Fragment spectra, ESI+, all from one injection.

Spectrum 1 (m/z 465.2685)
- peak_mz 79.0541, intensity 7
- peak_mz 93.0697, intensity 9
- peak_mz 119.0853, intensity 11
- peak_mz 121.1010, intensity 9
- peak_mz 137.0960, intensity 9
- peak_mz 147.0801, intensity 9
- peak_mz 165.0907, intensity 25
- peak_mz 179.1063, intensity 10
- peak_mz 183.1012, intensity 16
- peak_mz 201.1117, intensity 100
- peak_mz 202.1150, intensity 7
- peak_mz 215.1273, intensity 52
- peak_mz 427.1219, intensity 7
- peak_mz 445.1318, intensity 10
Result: The ion is C22H41O10+. RT 1.5 min.
Peak formulas, by exact mass: 215.1273 C11H19O4+; 201.1117 C10H17O4+; 183.1012 C10H15O3+; 179.1063 C11H15O2+; 165.0907 C10H13O2+; 147.0801 C10H11O+; 137.0960 C9H13O+; 119.0853 C9H11+; 93.0697 C7H9+; 79.0541 C6H7+

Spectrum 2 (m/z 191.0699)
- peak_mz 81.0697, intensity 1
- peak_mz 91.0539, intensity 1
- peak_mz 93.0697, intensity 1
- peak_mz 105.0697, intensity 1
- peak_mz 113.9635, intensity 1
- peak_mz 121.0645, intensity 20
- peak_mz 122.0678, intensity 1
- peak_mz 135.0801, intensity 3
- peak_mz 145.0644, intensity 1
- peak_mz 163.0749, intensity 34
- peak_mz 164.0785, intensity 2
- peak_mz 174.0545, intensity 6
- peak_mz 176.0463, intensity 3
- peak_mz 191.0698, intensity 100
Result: The ion is C11H11O3+. RT 1.5 min.
Peak formulas, by exact mass: 191.0698 C11H11O3+ precursor; 163.0749 C10H11O2+ (loss of CO); 135.0801 C9H11O+ (loss of C2O2); 121.0645 C8H9O+ (loss of C3H2O2)

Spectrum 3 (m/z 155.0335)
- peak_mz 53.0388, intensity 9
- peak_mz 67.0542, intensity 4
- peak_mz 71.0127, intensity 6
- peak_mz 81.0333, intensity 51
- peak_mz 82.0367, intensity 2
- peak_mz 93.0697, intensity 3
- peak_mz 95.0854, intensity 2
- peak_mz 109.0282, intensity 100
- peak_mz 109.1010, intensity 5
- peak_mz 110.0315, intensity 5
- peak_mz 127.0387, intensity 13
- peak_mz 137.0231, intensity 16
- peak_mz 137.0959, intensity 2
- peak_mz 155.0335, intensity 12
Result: The ion is C7H7O4+. RT 1.5 min.
Peak formulas, by exact mass: 155.0335 C7H7O4+ precursor; 137.0231 C7H5O3+ (loss of H2O); 127.0387 C6H7O3+ (loss of CO); 109.0282 C6H5O2+ (loss of CH2O2); 81.0333 C5H5O+ (loss of C2H2O3); 71.0127 C3H3O2+ (loss of C4H4O2); 67.0542 C5H7+ (loss of C2O4); 53.0388 C4H5+ (loss of C3H2O4)

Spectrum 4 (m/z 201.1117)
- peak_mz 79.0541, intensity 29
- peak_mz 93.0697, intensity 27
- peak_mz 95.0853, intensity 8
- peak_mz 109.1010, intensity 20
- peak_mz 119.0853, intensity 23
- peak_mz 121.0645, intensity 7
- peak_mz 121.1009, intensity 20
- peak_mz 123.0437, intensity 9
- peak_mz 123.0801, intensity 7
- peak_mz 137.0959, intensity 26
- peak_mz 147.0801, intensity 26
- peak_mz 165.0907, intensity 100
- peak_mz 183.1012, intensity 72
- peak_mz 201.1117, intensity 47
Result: The ion is C10H17O4+. RT 1.5 min.
Peak formulas, by exact mass: 201.1117 C10H17O4+ precursor; 183.1012 C10H15O3+ (loss of H2O); 165.0907 C10H13O2+ (loss of 2 H2O); 147.0801 C10H11O+ (loss of 3 H2O); 137.0959 C9H13O+ (loss of CH2O2 + H2O); 123.0801 C8H11O+ (loss of C2H6O3); 123.0437 C7H7O2+ (loss of C3H10O2); 121.0645 C8H9O+ (loss of C2H8O3); 119.0853 C9H11+ (loss of CH6O4); 109.1010 C8H13+ (loss of C2H4O4); 95.0853 C7H11+ (loss of C3H6O4); 93.0697 C7H9+ (loss of C3H8O4); 79.0541 C6H7+ (loss of C4H10O4)

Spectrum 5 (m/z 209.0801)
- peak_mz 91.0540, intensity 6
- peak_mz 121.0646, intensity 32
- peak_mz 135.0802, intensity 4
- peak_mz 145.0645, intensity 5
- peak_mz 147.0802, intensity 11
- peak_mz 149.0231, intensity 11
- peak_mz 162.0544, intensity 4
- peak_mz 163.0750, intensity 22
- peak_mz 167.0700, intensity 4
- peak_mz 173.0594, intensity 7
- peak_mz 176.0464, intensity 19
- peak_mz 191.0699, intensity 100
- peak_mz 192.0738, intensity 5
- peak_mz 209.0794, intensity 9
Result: Ion C11H13O4+, likely [M+H]+ of C11H12O4; structure open. RT 1.5 min.
Peak formulas, by exact mass: 209.0794 C11H13O4+ precursor; 191.0699 C11H11O3+ (loss of H2O); 176.0464 C10H8O3+•; 173.0594 C11H9O2+ (loss of 2 H2O); 163.0750 C10H11O2+ (loss of CH2O2); 149.0231 C8H5O3+ (loss of C3H8O); 147.0802 C10H11O+ (loss of CH2O3); 145.0645 C10H9O+ (loss of CH2O2 + H2O); 121.0646 C8H9O+ (loss of C3H4O3); 91.0540 C7H7+ (loss of C4H6O4)

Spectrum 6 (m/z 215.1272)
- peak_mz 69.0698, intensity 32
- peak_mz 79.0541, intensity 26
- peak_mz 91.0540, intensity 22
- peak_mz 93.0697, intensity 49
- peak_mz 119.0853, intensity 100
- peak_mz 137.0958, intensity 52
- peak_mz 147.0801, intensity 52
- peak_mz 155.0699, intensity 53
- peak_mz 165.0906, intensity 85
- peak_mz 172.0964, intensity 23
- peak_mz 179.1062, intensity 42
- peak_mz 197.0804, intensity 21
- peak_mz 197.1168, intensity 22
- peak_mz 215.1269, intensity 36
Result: The ion is C11H19O4+. RT 1.5 min.
Peak formulas, by exact mass: 215.1269 C11H19O4+ precursor; 197.1168 C11H17O3+ (loss of H2O); 179.1062 C11H15O2+ (loss of 2 H2O); 165.0906 C10H13O2+ (loss of CH6O2); 155.0699 C8H11O3+ (loss of C3H8O); 147.0801 C10H11O+ (loss of CH8O3); 137.0958 C9H13O+ (loss of C2H6O3); 119.0853 C9H11+ (loss of C2H8O4); 93.0697 C7H9+ (loss of C4H10O4); 91.0540 C7H7+ (loss of C4H12O4); 79.0541 C6H7+ (loss of C5H12O4); 69.0698 C5H9+ (loss of C6H10O4)

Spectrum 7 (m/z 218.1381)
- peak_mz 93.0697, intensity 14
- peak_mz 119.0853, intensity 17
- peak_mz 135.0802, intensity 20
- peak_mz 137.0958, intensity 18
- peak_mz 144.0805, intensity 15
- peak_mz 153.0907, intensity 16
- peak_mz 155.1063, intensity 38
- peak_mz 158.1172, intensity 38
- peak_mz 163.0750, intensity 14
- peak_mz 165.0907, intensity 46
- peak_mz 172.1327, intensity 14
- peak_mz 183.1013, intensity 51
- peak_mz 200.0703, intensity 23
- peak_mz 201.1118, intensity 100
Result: The ion is C10H20NO4+. RT 1.6 min.
Peak formulas, by exact mass: 201.1118 C10H17O4+ (loss of NH3); 183.1013 C10H15O3+ (loss of H2O + NH3); 172.1327 C9H18NO2+ (loss of CH2O2); 165.0907 C10H13O2+ (loss of 2 H2O + NH3); 158.1172 C8H16NO2+ (loss of C2H4O2); 155.1063 C9H15O2+ (loss of CH5NO2); 153.0907 C9H13O2+ (loss of CH7NO2); 137.0958 C9H13O+ (loss of CH7NO3); 135.0802 C9H11O+ (loss of CH9NO3); 119.0853 C9H11+ (loss of CH9NO4); 93.0697 C7H9+ (loss of C3H11NO4)

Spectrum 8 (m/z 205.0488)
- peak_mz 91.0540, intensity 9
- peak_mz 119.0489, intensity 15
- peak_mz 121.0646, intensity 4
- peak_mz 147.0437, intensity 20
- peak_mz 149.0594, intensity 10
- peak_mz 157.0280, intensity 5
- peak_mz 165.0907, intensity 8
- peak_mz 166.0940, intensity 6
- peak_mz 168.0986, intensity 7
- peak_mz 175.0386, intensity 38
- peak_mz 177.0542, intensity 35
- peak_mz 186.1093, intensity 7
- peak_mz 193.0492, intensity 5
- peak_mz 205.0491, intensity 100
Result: The ion is C11H9O4+. RT 1.6 min.
Peak formulas, by exact mass: 205.0491 C11H9O4+ precursor; 177.0542 C10H9O3+ (loss of CO); 175.0386 C10H7O3+ (loss of CH2O); 149.0594 C9H9O2+ (loss of C2O2); 147.0437 C9H7O2+ (loss of C2H2O2); 121.0646 C8H9O+ (loss of C3O3); 119.0489 C8H7O+ (loss of C3H2O3); 91.0540 C7H7+ (loss of C4H2O4)

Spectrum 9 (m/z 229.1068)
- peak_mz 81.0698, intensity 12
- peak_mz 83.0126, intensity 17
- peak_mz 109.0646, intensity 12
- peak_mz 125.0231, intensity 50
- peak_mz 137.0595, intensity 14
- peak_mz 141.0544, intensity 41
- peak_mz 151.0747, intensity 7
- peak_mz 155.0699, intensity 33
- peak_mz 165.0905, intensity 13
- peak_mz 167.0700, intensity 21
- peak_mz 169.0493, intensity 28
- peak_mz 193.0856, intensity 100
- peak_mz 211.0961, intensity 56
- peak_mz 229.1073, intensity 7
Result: The ion is C11H17O5+. Class: Pyrans. RT 1.6 min.
Peak formulas, by exact mass: 229.1073 C11H17O5+ precursor; 211.0961 C11H15O4+ (loss of H2O); 193.0856 C11H13O3+ (loss of 2 H2O); 169.0493 C8H9O4+ (loss of C3H8O); 167.0700 C9H11O3+ (loss of C2H6O2); 165.0905 C10H13O2+ (loss of CH2O2 + H2O); 155.0699 C8H11O3+ (loss of C3H6O2); 151.0747 C9H11O2+ (loss of C2H6O3); 141.0544 C7H9O3+ (loss of C4H8O2); 137.0595 C8H9O2+ (loss of C3H8O3); 125.0231 C6H5O3+ (loss of C5H12O2); 109.0646 C7H9O+ (loss of C4H8O4); 83.0126 C4H3O2+ (loss of C7H14O3); 81.0698 C6H9+ (loss of C5H8O5)

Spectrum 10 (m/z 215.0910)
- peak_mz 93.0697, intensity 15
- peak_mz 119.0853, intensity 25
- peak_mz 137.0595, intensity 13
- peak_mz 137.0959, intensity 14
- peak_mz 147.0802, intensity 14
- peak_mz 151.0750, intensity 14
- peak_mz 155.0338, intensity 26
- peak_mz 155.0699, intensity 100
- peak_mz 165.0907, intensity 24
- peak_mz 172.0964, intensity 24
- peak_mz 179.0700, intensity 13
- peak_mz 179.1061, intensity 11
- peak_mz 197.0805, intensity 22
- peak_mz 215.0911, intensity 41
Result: Ion C10H15O5+, likely [M+H]+ of C10H14O5; structure open. RT 1.6 min.
Peak formulas, by exact mass: 215.0911 C10H15O5+ precursor; 197.0805 C10H13O4+ (loss of H2O); 179.0700 C10H11O3+ (loss of 2 H2O); 155.0699 C8H11O3+ (loss of C2H4O2); 155.0338 C7H7O4+ (loss of C3H8O); 151.0750 C9H11O2+ (loss of CH2O2 + H2O); 137.0959 C9H13O+ (loss of CH2O4); 137.0595 C8H9O2+ (loss of C2H6O3); 119.0853 C9H11+ (loss of CH4O5); 93.0697 C7H9+ (loss of C3H6O5)

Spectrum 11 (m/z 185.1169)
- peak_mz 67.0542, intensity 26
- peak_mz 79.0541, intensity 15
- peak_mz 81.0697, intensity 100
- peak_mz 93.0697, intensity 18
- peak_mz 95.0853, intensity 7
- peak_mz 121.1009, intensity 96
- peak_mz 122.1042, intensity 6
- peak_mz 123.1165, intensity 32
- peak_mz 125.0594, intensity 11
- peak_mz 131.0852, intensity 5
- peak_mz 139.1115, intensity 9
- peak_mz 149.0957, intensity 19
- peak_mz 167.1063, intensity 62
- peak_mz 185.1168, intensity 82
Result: The ion is C10H17O3+. RT 1.7 min.
Peak formulas, by exact mass: 185.1168 C10H17O3+ precursor; 167.1063 C10H15O2+ (loss of H2O); 149.0957 C10H13O+ (loss of 2 H2O); 139.1115 C9H15O+ (loss of CH2O2); 131.0852 C10H11+ (loss of 3 H2O); 125.0594 C7H9O2+ (loss of C3H8O); 123.1165 C9H15+ (loss of CH2O3); 95.0853 C7H11+ (loss of C3H6O3); 93.0697 C7H9+ (loss of C3H8O3); 81.0697 C6H9+ (loss of C4H8O3); 79.0541 C6H7+ (loss of C4H10O3); 67.0542 C5H7+ (loss of C5H10O3)

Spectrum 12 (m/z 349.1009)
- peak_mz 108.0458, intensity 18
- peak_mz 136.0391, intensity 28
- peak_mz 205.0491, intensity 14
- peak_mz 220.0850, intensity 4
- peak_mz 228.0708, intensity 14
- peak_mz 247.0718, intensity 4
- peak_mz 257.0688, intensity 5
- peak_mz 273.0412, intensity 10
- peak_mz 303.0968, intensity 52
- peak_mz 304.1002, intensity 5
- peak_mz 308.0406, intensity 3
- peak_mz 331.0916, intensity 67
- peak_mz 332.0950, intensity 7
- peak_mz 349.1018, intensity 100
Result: The ion is C16H17N2O7+. RT 1.8 min.
Peak formulas, by exact mass: 349.1018 C16H17N2O7+ precursor; 331.0916 C16H15N2O6+ (loss of H2O); 303.0968 C15H15N2O5+ (loss of CH2O2); 247.0718 C12H11N2O4+ (loss of C4H6O3); 205.0491 C11H9O4+ (loss of C5H8N2O3); 136.0391 C7H6NO2+

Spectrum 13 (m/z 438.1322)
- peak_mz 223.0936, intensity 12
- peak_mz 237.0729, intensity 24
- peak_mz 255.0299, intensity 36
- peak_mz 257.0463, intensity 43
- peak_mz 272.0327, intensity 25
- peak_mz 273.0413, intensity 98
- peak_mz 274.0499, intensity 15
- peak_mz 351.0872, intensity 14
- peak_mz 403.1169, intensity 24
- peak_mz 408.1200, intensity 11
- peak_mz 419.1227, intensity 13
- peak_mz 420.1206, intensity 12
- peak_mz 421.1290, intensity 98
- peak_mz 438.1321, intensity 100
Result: Level 4: C20H17FN7O4+. RT 1.9 min.
Peak formulas, by exact mass: 438.1321 C20H17FN7O4+ precursor; 421.1290 C20H16FN7O3+•; 420.1206 C20H15FN7O3+ (loss of H2O); 408.1200 C19H15FN7O3+ (loss of CH2O); 403.1169 C20H14FN7O2+•; 351.0872 C18H12FN4O3+ (loss of C2H5N3O); 273.0413 C12H6FN4O3+ (loss of C8H11N3O)

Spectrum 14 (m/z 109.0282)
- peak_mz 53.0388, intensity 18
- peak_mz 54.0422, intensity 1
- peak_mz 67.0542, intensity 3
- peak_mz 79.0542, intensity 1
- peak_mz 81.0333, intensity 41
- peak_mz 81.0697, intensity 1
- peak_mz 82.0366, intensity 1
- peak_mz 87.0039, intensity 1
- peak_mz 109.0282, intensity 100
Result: The ion is C6H5O2+. RT 2.0 min.
Peak formulas, by exact mass: 109.0282 C6H5O2+ precursor; 81.0333 C5H5O+ (loss of CO); 53.0388 C4H5+ (loss of C2O2)

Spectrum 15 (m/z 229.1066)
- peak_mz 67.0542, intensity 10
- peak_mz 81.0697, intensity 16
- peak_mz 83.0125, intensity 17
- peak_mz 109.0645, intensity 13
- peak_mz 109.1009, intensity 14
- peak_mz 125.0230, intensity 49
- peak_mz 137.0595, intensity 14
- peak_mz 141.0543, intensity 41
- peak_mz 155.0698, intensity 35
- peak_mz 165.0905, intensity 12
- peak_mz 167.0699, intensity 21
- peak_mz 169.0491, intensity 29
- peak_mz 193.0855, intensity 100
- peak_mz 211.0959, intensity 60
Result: The ion is C11H17O5+. Class: Pyrans. RT 2.0 min.
Peak formulas, by exact mass: 211.0959 C11H15O4+ (loss of H2O); 193.0855 C11H13O3+ (loss of 2 H2O); 169.0491 C8H9O4+ (loss of C3H8O); 167.0699 C9H11O3+ (loss of C2H6O2); 165.0905 C10H13O2+ (loss of CH2O2 + H2O); 155.0698 C8H11O3+ (loss of C3H6O2); 141.0543 C7H9O3+ (loss of C4H8O2); 137.0595 C8H9O2+ (loss of C3H8O3); 125.0230 C6H5O3+ (loss of C5H12O2); 109.1009 C8H13+ (loss of C3H4O5); 109.0645 C7H9O+ (loss of C4H8O4); 83.0125 C4H3O2+ (loss of C7H14O3); 81.0697 C6H9+ (loss of C5H8O5); 67.0542 C5H7+ (loss of C6H10O5)

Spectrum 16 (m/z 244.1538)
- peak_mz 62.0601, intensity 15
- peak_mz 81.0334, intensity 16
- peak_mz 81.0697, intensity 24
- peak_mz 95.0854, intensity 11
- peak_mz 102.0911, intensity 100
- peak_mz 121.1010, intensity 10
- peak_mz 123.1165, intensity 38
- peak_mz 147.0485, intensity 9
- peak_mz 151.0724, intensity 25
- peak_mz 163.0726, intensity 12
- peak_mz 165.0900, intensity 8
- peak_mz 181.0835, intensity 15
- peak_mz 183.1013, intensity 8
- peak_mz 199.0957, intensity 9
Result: The ion is C12H22NO4+. RT 2.0 min.
Peak formulas, by exact mass: 199.0957 C10H15O4+ (loss of C2H7N); 183.1013 C10H15O3+ (loss of C2H7NO); 165.0900 C10H13O2+ (loss of C2H9NO2); 123.1165 C9H15+ (loss of C3H7NO4); 102.0911 C5H12NO+ (loss of C7H10O3); 95.0854 C7H11+ (loss of C5H11NO4); 81.0697 C6H9+ (loss of C6H13NO4); 81.0334 C5H5O+ (loss of C7H17NO3); 62.0601 C2H8NO+ (loss of C10H14O3)

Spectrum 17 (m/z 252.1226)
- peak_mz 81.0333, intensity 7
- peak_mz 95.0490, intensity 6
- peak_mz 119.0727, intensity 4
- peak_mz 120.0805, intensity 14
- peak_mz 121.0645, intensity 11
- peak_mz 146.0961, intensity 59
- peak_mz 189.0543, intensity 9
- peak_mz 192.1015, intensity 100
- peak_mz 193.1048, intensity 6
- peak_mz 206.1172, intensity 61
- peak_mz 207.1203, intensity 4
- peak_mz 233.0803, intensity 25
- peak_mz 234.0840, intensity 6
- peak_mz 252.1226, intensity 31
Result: Ion C13H18NO4+, likely [M+H]+ of C13H17NO4; structure open. RT 2.1 min.
Peak formulas, by exact mass: 252.1226 C13H18NO4+ precursor; 206.1172 C12H16NO2+ (loss of CH2O2); 192.1015 C11H14NO2+ (loss of C2H4O2); 189.0543 C11H9O3+ (loss of C2H9NO); 146.0961 C10H12N+ (loss of C3H6O4); 121.0645 C8H9O+ (loss of C5H9NO3); 120.0805 C8H10N+ (loss of C5H8O4); 95.0490 C6H7O+ (loss of C7H11NO3); 81.0333 C5H5O+ (loss of C8H13NO3)

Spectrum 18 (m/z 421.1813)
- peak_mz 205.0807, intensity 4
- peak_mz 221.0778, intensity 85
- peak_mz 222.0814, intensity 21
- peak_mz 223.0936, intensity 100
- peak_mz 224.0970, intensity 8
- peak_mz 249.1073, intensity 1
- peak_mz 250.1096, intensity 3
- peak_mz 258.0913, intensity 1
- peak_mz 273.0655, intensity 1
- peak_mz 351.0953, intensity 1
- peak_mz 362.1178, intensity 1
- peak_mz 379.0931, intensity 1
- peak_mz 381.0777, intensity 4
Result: Ion C20H30NaO8+, likely [M+Na]+ of C20H30O8; structure open. Class: Macrolides and analogues. RT 2.1 min.
Peak formulas, by exact mass: 223.0936 C10H16NaO4+ (loss of C10H14O4); 221.0778 C10H14NaO4+
Ranked candidates for C20H30O8 [M+Na]+: CC(O)CC1CCC(=O)C=CC(=O)OC(CC(C)O)CCC(O)C=CC(=O)O1 (in silico), p=0.17; other, p=0.83

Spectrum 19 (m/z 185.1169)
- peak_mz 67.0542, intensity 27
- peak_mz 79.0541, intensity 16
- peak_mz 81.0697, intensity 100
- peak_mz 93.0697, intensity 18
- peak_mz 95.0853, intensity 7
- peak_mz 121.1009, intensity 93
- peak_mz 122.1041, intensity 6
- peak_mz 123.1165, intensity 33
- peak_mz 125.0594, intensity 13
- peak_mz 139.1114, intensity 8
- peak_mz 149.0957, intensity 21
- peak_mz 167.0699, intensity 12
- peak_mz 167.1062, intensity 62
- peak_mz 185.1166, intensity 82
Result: Ion C10H17O3+, likely [M+H]+ of C10H16O3; structure open. RT 2.1 min.
Peak formulas, by exact mass: 185.1166 C10H17O3+ precursor; 167.1062 C10H15O2+ (loss of H2O); 149.0957 C10H13O+ (loss of 2 H2O); 139.1114 C9H15O+ (loss of CH2O2); 125.0594 C7H9O2+ (loss of C3H8O); 123.1165 C9H15+ (loss of CH2O3); 95.0853 C7H11+ (loss of C3H6O3); 93.0697 C7H9+ (loss of C3H8O3); 81.0697 C6H9+ (loss of C4H8O3); 79.0541 C6H7+ (loss of C4H10O3); 67.0542 C5H7+ (loss of C5H10O3)

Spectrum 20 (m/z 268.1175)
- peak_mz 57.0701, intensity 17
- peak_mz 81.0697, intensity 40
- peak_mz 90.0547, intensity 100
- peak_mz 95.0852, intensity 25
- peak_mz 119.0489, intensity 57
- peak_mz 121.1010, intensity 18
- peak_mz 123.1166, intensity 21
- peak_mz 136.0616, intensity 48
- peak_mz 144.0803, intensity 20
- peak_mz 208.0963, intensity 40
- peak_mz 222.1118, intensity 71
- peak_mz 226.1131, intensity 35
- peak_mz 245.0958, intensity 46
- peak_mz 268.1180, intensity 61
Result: Ion C13H18NO5+, likely [M+H]+ of C13H17NO5; structure open. Class: Carboxylic acids and derivatives. RT 2.1 min.
Peak formulas, by exact mass: 268.1180 C13H18NO5+ precursor; 222.1118 C12H16NO3+ (loss of CH2O2); 208.0963 C11H14NO3+ (loss of C2H4O2); 144.0803 C10H10N+ (loss of C3H8O5); 123.1166 C9H15+ (loss of C4H3NO5); 119.0489 C8H7O+ (loss of C5H11NO4); 95.0852 C7H11+ (loss of C6H7NO5); 90.0547 C3H8NO2+ (loss of C10H10O3); 81.0697 C6H9+ (loss of C7H9NO5); 57.0701 C4H9+

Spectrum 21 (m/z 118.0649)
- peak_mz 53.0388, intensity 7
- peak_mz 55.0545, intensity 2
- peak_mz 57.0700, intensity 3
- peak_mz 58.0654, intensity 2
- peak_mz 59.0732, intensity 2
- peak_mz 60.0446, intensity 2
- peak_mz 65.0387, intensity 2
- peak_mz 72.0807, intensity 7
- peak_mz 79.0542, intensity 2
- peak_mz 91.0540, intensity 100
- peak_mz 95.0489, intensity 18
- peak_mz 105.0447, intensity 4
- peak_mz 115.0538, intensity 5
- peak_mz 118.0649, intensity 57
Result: The ion is C8H8N+. RT 2.1 min.
Peak formulas, by exact mass: 91.0540 C7H7+ (loss of HCN); 53.0388 C4H5+ (loss of C4H3N)

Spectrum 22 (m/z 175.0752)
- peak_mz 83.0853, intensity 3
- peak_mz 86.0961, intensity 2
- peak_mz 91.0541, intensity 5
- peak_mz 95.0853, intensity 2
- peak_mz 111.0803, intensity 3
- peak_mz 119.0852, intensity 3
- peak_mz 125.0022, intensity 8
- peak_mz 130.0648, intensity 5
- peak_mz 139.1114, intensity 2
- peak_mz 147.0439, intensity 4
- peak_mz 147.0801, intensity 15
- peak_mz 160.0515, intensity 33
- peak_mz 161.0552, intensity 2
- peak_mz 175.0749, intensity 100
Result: The ion is C11H11O2+. RT 2.2 min.
Peak formulas, by exact mass: 175.0749 C11H11O2+ precursor; 160.0515 C10H8O2+•; 147.0801 C10H11O+ (loss of CO); 147.0439 C9H7O2+ (loss of C2H4); 119.0852 C9H11+ (loss of C2O2); 91.0541 C7H7+ (loss of C4H4O2)
Ranked candidates for C11H10O2 [M+H]+: Menadiol, Cc1cc(O)c2ccccc2c1O, p=0.18; other, p=0.82

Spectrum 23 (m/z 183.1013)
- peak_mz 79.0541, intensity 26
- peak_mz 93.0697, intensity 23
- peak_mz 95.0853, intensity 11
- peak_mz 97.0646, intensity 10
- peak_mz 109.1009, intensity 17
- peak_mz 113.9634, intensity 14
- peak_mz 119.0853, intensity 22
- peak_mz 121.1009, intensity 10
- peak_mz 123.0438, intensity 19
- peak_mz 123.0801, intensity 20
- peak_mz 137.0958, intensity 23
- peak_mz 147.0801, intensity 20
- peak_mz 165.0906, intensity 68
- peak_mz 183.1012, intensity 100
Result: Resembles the [M+H]+ spectrum of Dihydroactinidiolide (CC1(C)CCCC2(C)OC(=O)C=C12, m/z 181.1223); the precursor differs by +O -CH2. That gives C10H14O3 ([M+H]+). Treat the relationship as a lead only. RT 2.2 min.
Peak formulas, by exact mass: 183.1012 C10H15O3+ precursor; 165.0906 C10H13O2+ (loss of H2O); 147.0801 C10H11O+ (loss of 2 H2O); 137.0958 C9H13O+ (loss of CH2O2); 123.0801 C8H11O+ (loss of C2H4O2); 123.0438 C7H7O2+ (loss of C3H8O); 119.0853 C9H11+ (loss of CH2O2 + H2O); 109.1009 C8H13+ (loss of C2H2O3); 97.0646 C6H9O+ (loss of C4H6O2); 95.0853 C7H11+ (loss of C3H4O3); 93.0697 C7H9+ (loss of C3H6O3); 79.0541 C6H7+ (loss of C4H8O3)

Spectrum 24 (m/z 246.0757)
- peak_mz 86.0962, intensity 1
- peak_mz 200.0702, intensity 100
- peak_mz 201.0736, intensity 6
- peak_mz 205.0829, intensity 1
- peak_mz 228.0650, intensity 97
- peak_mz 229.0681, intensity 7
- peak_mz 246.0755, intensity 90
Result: Ion C13H12NO4+, likely [M+H]+ of C13H11NO4; structure open. RT 2.2 min.
Peak formulas, by exact mass: 246.0755 C13H12NO4+ precursor; 228.0650 C13H10NO3+ (loss of H2O); 200.0702 C12H10NO2+ (loss of CH2O2)

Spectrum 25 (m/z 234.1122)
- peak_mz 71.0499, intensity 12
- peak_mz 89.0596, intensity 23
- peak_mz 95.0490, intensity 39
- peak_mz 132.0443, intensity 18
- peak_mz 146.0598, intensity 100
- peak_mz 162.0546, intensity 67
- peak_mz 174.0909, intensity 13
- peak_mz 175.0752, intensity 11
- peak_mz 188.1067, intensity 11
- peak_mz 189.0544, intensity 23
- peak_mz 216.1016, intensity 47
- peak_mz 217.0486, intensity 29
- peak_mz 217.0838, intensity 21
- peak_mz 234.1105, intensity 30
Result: Ion C13H16NO3+, likely [M+H]+ of C13H15NO3; structure open. RT 2.3 min.
Peak formulas, by exact mass: 234.1105 C13H16NO3+ precursor; 216.1016 C13H14NO2+ (loss of H2O); 189.0544 C11H9O3+ (loss of C2H7N); 188.1067 C12H14NO+ (loss of CH2O2); 175.0752 C11H11O2+ (loss of C2H5NO); 174.0909 C11H12NO+ (loss of C2H4O2); 162.0546 C9H8NO2+ (loss of C4H8O); 146.0598 C9H8NO+ (loss of C4H8O2); 132.0443 C8H6NO+ (loss of C5H10O2); 95.0490 C6H7O+ (loss of C7H9NO2); 71.0499 C4H7O+ (loss of C9H9NO2)

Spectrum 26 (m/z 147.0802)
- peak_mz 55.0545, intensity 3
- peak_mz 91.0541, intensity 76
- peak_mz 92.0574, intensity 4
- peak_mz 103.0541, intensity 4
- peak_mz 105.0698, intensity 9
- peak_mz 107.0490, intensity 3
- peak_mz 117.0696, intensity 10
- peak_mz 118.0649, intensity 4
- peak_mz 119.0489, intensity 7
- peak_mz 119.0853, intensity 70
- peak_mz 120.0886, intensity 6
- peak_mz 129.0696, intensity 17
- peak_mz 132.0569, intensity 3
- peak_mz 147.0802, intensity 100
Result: The ion is C10H11O+. RT 2.3 min.
Peak formulas, by exact mass: 147.0802 C10H11O+ precursor; 129.0696 C10H9+ (loss of H2O); 119.0853 C9H11+ (loss of CO); 119.0489 C8H7O+ (loss of C2H4); 117.0696 C9H9+ (loss of CH2O); 107.0490 C7H7O+ (loss of C3H4); 105.0698 C8H9+ (loss of C2H2O); 103.0541 C8H7+ (loss of C2H4O); 91.0541 C7H7+ (loss of C3H4O)

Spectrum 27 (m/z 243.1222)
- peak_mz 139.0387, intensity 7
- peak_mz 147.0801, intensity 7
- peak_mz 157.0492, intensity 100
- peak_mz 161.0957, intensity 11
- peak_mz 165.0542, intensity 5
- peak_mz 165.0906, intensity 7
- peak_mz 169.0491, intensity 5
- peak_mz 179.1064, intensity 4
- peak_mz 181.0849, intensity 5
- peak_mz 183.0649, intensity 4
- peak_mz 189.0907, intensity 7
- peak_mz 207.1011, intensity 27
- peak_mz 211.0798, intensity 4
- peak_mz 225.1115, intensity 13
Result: Ion C12H19O5+, likely [M+H]+ of C12H18O5; structure open. RT 2.4 min.
Peak formulas, by exact mass: 225.1115 C12H17O4+ (loss of H2O); 207.1011 C12H15O3+ (loss of 2 H2O); 189.0907 C12H13O2+ (loss of 3 H2O); 183.0649 C9H11O4+ (loss of C3H8O); 181.0849 C10H13O3+ (loss of C2H6O2); 169.0491 C8H9O4+ (loss of C4H10O); 165.0906 C10H13O2+ (loss of C2H6O3); 165.0542 C9H9O3+ (loss of C3H10O2); 161.0957 C11H13O+ (loss of CH6O4); 157.0492 C7H9O4+ (loss of C5H10O); 147.0801 C10H11O+ (loss of C2H8O4); 139.0387 C7H7O3+ (loss of C5H12O2)

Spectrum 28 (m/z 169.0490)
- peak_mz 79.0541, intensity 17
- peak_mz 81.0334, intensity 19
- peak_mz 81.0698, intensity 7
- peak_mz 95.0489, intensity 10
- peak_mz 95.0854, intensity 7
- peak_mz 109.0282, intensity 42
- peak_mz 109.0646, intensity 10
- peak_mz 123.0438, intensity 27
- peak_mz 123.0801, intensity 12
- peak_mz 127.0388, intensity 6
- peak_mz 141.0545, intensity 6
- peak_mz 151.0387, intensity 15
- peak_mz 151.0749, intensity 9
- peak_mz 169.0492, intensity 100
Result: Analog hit: 2-(hydroxymethyl)benzoic acid | O=C(O)c1ccccc1CO | [M+H]+ | delta +15.9949 | +O. Likely C8H8O4, observed as [M+H]+. Treat the relationship as a lead only. RT 2.4 min.
Peak formulas, by exact mass: 169.0492 C8H9O4+ precursor; 151.0387 C8H7O3+ (loss of H2O); 141.0545 C7H9O3+ (loss of CO); 127.0388 C6H7O3+ (loss of C2H2O); 123.0438 C7H7O2+ (loss of CH2O2); 109.0282 C6H5O2+ (loss of C2H4O2); 95.0489 C6H7O+ (loss of C2H2O3); 81.0698 C6H9+ (loss of C2O4); 81.0334 C5H5O+ (loss of C3H4O3); 79.0541 C6H7+ (loss of C2H2O4)

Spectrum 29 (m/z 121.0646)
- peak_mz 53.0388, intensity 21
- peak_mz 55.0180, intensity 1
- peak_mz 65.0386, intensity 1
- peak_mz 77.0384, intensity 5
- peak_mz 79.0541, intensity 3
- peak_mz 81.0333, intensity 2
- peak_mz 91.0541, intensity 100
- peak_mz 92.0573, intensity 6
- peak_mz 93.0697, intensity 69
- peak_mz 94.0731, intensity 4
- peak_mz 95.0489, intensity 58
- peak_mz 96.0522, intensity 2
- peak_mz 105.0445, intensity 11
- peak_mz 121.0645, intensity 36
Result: The ion is C8H9O+. Class: Benzene and substituted derivatives. RT 2.4 min.
Peak formulas, by exact mass: 121.0645 C8H9O+ precursor; 95.0489 C6H7O+ (loss of C2H2); 93.0697 C7H9+ (loss of CO); 91.0541 C7H7+ (loss of CH2O); 77.0384 C6H5+ (loss of C2H4O); 53.0388 C4H5+ (loss of C4H4O)

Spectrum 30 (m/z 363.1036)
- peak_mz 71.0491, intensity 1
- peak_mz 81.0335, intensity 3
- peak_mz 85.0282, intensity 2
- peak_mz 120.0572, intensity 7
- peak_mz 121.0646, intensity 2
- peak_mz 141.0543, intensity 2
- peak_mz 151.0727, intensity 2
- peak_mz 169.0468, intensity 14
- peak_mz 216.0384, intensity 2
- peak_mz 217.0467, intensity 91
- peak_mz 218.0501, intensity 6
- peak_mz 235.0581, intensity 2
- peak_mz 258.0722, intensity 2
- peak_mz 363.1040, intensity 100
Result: Ion C16H20NaO8+, likely [M+Na]+ of C16H20O8; structure open. RT 2.5 min.
Peak formulas, by exact mass: 363.1040 C16H20NaO8+ precursor; 217.0467 C10H10NaO4+ (loss of C6H10O4); 169.0468 C6H10NaO4+ (loss of C10H10O4)

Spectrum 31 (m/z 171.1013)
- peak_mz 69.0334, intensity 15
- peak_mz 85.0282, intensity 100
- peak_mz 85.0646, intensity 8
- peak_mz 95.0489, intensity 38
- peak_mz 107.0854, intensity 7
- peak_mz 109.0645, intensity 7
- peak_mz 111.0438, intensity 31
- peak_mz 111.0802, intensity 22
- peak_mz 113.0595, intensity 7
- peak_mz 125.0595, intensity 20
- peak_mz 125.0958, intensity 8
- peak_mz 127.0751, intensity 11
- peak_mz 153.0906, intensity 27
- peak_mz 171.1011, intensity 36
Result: The ion is C9H15O3+. RT 2.5 min.
Peak formulas, by exact mass: 171.1011 C9H15O3+ precursor; 153.0906 C9H13O2+ (loss of H2O); 127.0751 C7H11O2+ (loss of C2H4O); 125.0958 C8H13O+ (loss of CH2O2); 125.0595 C7H9O2+ (loss of C2H6O); 113.0595 C6H9O2+ (loss of C3H6O); 111.0802 C7H11O+ (loss of C2H4O2); 111.0438 C6H7O2+ (loss of C3H8O); 109.0645 C7H9O+ (loss of C2H6O2); 107.0854 C8H11+ (loss of CH2O2 + H2O); 95.0489 C6H7O+ (loss of C3H8O2); 85.0646 C5H9O+ (loss of C4H6O2); 85.0282 C4H5O2+ (loss of C5H10O); 69.0334 C4H5O+ (loss of C5H10O2)

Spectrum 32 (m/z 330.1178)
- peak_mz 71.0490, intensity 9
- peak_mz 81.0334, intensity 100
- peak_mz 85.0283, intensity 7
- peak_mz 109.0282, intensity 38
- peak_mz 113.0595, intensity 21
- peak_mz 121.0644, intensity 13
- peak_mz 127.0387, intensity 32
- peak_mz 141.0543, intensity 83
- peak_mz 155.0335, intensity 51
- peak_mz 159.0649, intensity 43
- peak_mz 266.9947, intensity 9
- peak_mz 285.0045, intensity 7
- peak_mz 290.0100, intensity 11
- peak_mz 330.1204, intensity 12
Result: The ion is C14H20NO8+. RT 2.5 min.
Peak formulas, by exact mass: 330.1204 C14H20NO8+ precursor; 159.0649 C7H11O4+ (loss of C7H9NO4); 155.0335 C7H7O4+ (loss of C7H13NO4); 141.0543 C7H9O3+ (loss of C7H11NO5); 127.0387 C6H7O3+; 121.0644 C8H9O+; 113.0595 C6H9O2+; 109.0282 C6H5O2+; 85.0283 C4H5O2+; 81.0334 C5H5O+; 71.0490 C4H7O+

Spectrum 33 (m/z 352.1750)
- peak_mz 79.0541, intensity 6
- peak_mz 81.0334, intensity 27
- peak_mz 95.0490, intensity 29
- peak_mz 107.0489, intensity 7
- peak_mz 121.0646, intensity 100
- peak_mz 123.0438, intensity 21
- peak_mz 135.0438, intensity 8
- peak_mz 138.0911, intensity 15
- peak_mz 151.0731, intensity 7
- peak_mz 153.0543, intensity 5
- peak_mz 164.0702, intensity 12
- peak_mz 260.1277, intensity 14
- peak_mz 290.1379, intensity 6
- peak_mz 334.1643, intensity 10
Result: Ion C18H26NO6+, likely [M+H]+ of C18H25NO6; structure open. Class: Phenols. RT 2.5 min.
Peak formulas, by exact mass: 334.1643 C18H24NO5+ (loss of H2O); 290.1379 C16H20NO4+ (loss of C2H6O2); 260.1277 C15H18NO3+ (loss of C3H8O3); 164.0702 C9H10NO2+ (loss of C9H16O4); 153.0543 C8H9O3+ (loss of C10H17NO3); 138.0911 C8H12NO+; 135.0438 C8H7O2+; 123.0438 C7H7O2+; 121.0646 C8H9O+; 107.0489 C7H7O+; 95.0490 C6H7O+; 81.0334 C5H5O+; 79.0541 C6H7+
Ranked candidates for C18H25NO6 [M+H]+: CC(O)C(O)C(O)C(O)C=CC=CC(=O)NCCc1ccc(O)cc1 (in silico), p=0.21; other, p=0.79

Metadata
Species: Alternaria
Instrument: Q Exactive
Method: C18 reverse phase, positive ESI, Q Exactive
Material: fungal culture extract
Extract: ethyl acetate
Time: 3 weeks
Data set: Chemical and Genetic Fungal Diversity
Repository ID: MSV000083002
